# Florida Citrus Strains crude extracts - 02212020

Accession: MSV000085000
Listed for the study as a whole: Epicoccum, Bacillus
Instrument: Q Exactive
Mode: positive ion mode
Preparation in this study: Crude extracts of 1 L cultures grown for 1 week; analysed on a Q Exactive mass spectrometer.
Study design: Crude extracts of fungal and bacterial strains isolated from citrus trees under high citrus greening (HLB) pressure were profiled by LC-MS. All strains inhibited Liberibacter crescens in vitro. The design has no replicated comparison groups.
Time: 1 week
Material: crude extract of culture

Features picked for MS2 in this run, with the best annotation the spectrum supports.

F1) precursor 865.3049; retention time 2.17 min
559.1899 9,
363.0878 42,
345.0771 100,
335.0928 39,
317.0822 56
No confident match or formula.

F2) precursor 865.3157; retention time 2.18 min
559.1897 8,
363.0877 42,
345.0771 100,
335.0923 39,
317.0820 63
Unassigned.

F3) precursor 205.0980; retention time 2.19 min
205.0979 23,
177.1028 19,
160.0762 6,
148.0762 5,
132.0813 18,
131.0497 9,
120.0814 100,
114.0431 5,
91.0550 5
The ion is C11H13N2O2+. Likely class: Carboxylic acids and derivatives.
Annotated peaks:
  91.0550 C7H7+
  120.0814 C8H10N+ (loss of C3H3NO2)
  131.0497 C9H7O+ (loss of C2H6N2O)
  132.0813 C9H10N+ (loss of C2H3NO2)
  148.0762 C9H10NO+ (loss of C2H3NO)
  160.0762 C10H10NO+ (loss of CH3NO)
  177.1028 C10H13N2O+ (loss of CO)
  205.0979 precursor

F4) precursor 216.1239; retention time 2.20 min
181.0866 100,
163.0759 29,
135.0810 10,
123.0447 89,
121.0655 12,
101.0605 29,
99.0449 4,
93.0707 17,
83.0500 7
Likely formula C10H14O4 ([M+NH4]+, ion C10H18NO4+).
Annotated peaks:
  83.0500 C5H7O+
  93.0707 C7H9+
  99.0449 C5H7O2+
  101.0605 C5H9O2+
  121.0655 C8H9O+ (loss of C2H9NO3)
  123.0447 C7H7O2+ (loss of C3H11NO2)
  135.0810 C9H11O+ (loss of CH7NO3)
  163.0759 C10H11O2+ (loss of 2 H2O + NH3)
  181.0866 C10H13O3+ (loss of H2O + NH3)

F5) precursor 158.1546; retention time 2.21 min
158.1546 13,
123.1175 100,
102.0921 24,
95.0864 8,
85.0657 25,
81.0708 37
Likely formula C9H19NO ([M+H]+, ion C9H20NO+).
Structure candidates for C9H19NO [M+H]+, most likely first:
  2,2,6,6-Tetramethyl-4-piperidinol, CC1(C)CC(O)CC(C)(C)N1 0.46
  3-amino-3,5,5-trimethylcyclohexan-1-ol, CC1(C)CC(O)CC(C)(N)C1 0.10
  something else 0.44
Annotated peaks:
  81.0708 C6H9+ (loss of C3H11NO)
  85.0657 C5H9O+ (loss of C4H11N)
  95.0864 C7H11+ (loss of C2H9NO)
  102.0921 C5H12NO+ (loss of C4H8)
  123.1175 C9H15+ (loss of H2O + NH3)
  158.1546 precursor

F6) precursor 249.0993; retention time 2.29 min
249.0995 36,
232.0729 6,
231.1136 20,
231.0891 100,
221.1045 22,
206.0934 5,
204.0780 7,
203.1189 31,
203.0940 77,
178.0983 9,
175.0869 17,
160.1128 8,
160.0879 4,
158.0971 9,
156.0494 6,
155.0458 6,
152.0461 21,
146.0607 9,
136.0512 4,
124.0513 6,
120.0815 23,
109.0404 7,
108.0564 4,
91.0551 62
Likely formula C11H12N4O3 ([M+H]+, ion C11H13N4O3+).
Structure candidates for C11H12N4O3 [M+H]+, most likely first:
  6-butanoyl-1-methylpteridine-2,4-dione, CCCC(=O)c1cnc2c(n1)c(=O)[nH]c(=O)n2C 0.31
  something else 0.69
Annotated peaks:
  91.0551 C7H7+
  108.0564 C5H6N3+
  109.0404 C5H5N2O+
  120.0815 C8H10N+
  124.0513 C5H6N3O+
  136.0512 C6H6N3O+
  146.0607 C9H8NO+
  152.0461 C6H6N3O2+ (loss of C5H7NO)
  155.0458 C6H7N2O3+ (loss of C5H6N2)
  160.0879 C9H10N3+ (loss of C2H3NO3)
  175.0869 C10H11N2O+ (loss of CH2N2O2)
  178.0983 C9H12N3O+ (loss of C2HNO2)
  203.0940 C10H11N4O+ (loss of CH2O2)
  204.0780 C10H10N3O2+ (loss of CH3NO)
  206.0934 C10H12N3O2+ (loss of HNCO)
  221.1045 C10H13N4O2+ (loss of CO)
  231.0891 C11H11N4O2+ (loss of H2O)
  232.0729 C11H10N3O3+ (loss of NH3)
  249.0995 precursor

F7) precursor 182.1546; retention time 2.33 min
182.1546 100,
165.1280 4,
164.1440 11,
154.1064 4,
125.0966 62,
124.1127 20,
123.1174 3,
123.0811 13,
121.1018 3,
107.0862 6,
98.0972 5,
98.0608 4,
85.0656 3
The ion is C11H20NO+.
Annotated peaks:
  85.0656 C5H9O+ (loss of C6H11N)
  98.0608 C5H8NO+ (loss of C6H12)
  98.0972 C6H12N+ (loss of C5H8O)
  107.0862 C8H11+ (loss of C3H9NO)
  121.1018 C9H13+ (loss of C2H7NO)
  123.0811 C8H11O+ (loss of C3H9N)
  123.1174 C9H15+ (loss of C2H5NO)
  124.1127 C8H14N+ (loss of C3H6O)
  125.0966 C8H13O+ (loss of C3H7N)
  164.1440 C11H18N+ (loss of H2O)
  165.1280 C11H17O+ (loss of NH3)
  182.1546 precursor

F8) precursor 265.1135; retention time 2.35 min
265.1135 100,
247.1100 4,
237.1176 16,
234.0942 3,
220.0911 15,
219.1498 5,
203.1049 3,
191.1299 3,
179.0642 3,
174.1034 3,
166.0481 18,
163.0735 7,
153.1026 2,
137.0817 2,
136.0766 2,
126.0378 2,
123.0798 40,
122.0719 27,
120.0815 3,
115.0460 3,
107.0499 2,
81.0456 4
The ion is C12H17N4OS+.
Annotated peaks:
  81.0456 C4H5N2+
  107.0499 C7H7O+
  120.0815 C8H10N+
  122.0719 C6H8N3+
  123.0798 C6H9N3+•
  126.0378 C6H8NS+
  136.0766 C8H10NO+
  153.1026 C8H13N2O+
  174.1034 C10H12N3+ (loss of C2H5NOS)
  179.0642 C9H11N2S+ (loss of C3H6N2O)
  191.1299 C10H15N4+ (loss of C2H2OS)
  220.0911 C11H14N3S+ (loss of CH3NO)
  237.1176 C11H17N4S+ (loss of CO)
  265.1135 precursor

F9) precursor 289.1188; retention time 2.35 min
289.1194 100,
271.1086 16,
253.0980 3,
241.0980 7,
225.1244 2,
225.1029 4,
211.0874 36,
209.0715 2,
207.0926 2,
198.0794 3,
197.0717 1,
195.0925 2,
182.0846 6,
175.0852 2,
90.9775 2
Likely formula C15H16N2O4 ([M+H]+, ion C15H17N2O4+).
Structure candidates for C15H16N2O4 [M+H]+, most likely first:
  OCC(O)C(O)C(O)c1nccc2c1[nH]c1ccccc12 (in silico) 0.16
  something else 0.84
Annotated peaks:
  182.0846 C12H10N2+•
  195.0925 C13H11N2+ (loss of C2H6O4)
  197.0717 C12H9N2O+ (loss of C3H8O3)
  207.0926 C14H11N2+ (loss of CH6O4)
  209.0715 C13H9N2O+ (loss of C2H8O3)
  211.0874 C13H11N2O+ (loss of C2H6O3)
  225.1029 C14H13N2O+ (loss of CH2O2 + H2O)
  241.0980 C14H13N2O2+ (loss of CH4O2)
  253.0980 C15H13N2O2+ (loss of 2 H2O)
  271.1086 C15H15N2O3+ (loss of H2O)
  289.1194 precursor

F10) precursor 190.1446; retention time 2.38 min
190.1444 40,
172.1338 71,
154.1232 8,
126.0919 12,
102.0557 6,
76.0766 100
Likely formula C9H19NO3 ([M+H]+, ion C9H20NO3+).
Structure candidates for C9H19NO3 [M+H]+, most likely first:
  6-hydroxy-N-(3-hydroxypropyl)hexanamide, O=C(CCCCCO)NCCCO 0.37
  something else 0.63
Annotated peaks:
  76.0766 C3H10NO+
  102.0557 C4H8NO2+ (loss of C5H12O)
  126.0919 C7H12NO+ (loss of C2H8O2)
  154.1232 C9H16NO+ (loss of 2 H2O)
  172.1338 C9H18NO2+ (loss of H2O)
  190.1444 precursor

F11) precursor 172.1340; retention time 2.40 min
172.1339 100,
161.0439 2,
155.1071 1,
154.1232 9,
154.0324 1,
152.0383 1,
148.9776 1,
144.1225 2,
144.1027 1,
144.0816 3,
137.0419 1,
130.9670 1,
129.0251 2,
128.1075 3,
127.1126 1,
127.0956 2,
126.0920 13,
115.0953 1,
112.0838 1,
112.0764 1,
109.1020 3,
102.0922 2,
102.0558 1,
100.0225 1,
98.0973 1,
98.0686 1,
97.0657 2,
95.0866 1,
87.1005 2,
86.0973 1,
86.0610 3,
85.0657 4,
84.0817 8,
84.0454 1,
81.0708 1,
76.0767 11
The ion is C9H18NO2+.
Annotated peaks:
  76.0767 C3H10NO+ (loss of C6H8O)
  81.0708 C6H9+ (loss of C3H9NO2)
  84.0454 C4H6NO+ (loss of C5H12O)
  84.0817 C5H10N+ (loss of C4H8O2)
  85.0657 C5H9O+ (loss of C4H9NO)
  86.0610 C4H8NO+ (loss of C5H10O)
  86.0973 C5H12N+ (loss of C4H6O2)
  95.0866 C7H11+ (loss of C2H7NO2)
  97.0657 C6H9O+ (loss of C3H9NO)
  98.0973 C6H12N+ (loss of C3H6O2)
  102.0558 C4H8NO2+ (loss of C5H10)
  102.0922 C5H12NO+ (loss of C4H6O)
  109.1020 C8H13+ (loss of CH5NO2)
  112.0764 C6H10NO+ (loss of C3H8O)
  126.0920 C7H12NO+ (loss of C2H6O)
  127.1126 C8H15O+ (loss of CH3NO)
  128.1075 C7H14NO+ (loss of C2H4O)
  144.1027 C7H14NO2+ (loss of C2H4)
  154.1232 C9H16NO+ (loss of H2O)
  155.1071 C9H15O2+ (loss of NH3)
  172.1339 precursor

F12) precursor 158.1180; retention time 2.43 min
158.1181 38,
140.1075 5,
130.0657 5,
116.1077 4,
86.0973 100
The ion is C8H16NO2+.
Annotated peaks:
  86.0973 C5H12N+ (loss of C3H4O2)
  116.1077 C6H14NO+ (loss of C2H2O)
  140.1075 C8H14NO+ (loss of H2O)
  158.1181 precursor

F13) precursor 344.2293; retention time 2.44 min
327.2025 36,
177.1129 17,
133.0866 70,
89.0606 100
heptaethylene glycol, OCCOCCOCCOCCOCCOCCOCCO; C14H30O8, [M+NH4]+. No standard was run. Likely class: Organooxygen compounds.
Structure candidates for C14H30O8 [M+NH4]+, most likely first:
  heptaethylene glycol, OCCOCCOCCOCCOCCOCCOCCO 0.96
  something else 0.04
Annotated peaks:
  89.0606 C4H9O2+ (piece *CCOCCO)
  133.0866 C6H13O3+ (piece *CCOCCOCCO)
  177.1129 C8H17O4+ (piece *CCOCCOCCOCCO)
  327.2025 C14H31O8+ (loss of NH3)

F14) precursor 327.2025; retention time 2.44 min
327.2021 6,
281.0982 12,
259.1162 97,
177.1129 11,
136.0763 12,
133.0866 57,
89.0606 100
heptaethylene glycol, OCCOCCOCCOCCOCCOCCOCCO; C14H30O8, [M+H]+. No standard was run. Likely class: Organooxygen compounds.
Structure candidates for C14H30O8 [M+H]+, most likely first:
  heptaethylene glycol, OCCOCCOCCOCCOCCOCCOCCO 0.95
  something else 0.05
Annotated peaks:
  89.0606 C4H9O2+ (piece *CCOCCO)
  133.0866 C6H13O3+ (piece *CCOCCOCCO)
  177.1129 C8H17O4+ (piece *CCOCCOCCOCCO)
  327.2021 precursor

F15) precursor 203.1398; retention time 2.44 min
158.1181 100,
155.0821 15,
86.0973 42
The ion is C9H19N2O3+. Likely class: Carboxylic acids and derivatives.
Annotated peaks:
  86.0973 C5H12N+
  155.0821 C7H11N2O2+ (loss of C2H8O)
  158.1181 C8H16NO2+ (loss of CH3NO)

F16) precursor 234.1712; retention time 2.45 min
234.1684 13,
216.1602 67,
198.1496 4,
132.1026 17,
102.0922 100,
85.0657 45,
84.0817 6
The ion is C11H24NO4+.
Annotated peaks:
  84.0817 C5H10N+
  85.0657 C5H9O+
  102.0922 C5H12NO+
  132.1026 C6H14NO2+
  198.1496 C11H20NO2+ (loss of 2 H2O)
  216.1602 C11H22NO3+ (loss of H2O)
  234.1684 precursor

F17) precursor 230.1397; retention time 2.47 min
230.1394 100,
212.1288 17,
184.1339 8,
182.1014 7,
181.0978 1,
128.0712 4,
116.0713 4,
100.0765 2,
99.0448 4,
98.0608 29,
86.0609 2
Likely formula C11H19NO4 ([M+H]+, ion C11H20NO4+). Likely class: Carboxylic acids and derivatives.
Structure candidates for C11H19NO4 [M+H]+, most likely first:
  O=C(O)CCCC(NC1CCCC1)C(=O)O 0.33
  CC(C)CC(C(=O)O)N1CCCC1C(=O)O 0.04
  something else 0.63
Annotated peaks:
  86.0609 C4H8NO+
  98.0608 C5H8NO+
  99.0448 C5H7O2+
  100.0765 C5H10NO+
  116.0713 C5H10NO2+
  128.0712 C6H10NO2+
  184.1339 C10H18NO2+ (loss of CH2O2)
  212.1288 C11H18NO3+ (loss of H2O)
  230.1394 precursor

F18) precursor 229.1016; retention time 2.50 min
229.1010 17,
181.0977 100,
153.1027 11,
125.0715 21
The ion is C10H17N2O2S+.
Annotated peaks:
  125.0715 C6H9N2O+
  153.1027 C8H13N2O+ (loss of C2H4OS)
  181.0977 C9H13N2O2+ (loss of CH4S)
  229.1010 precursor
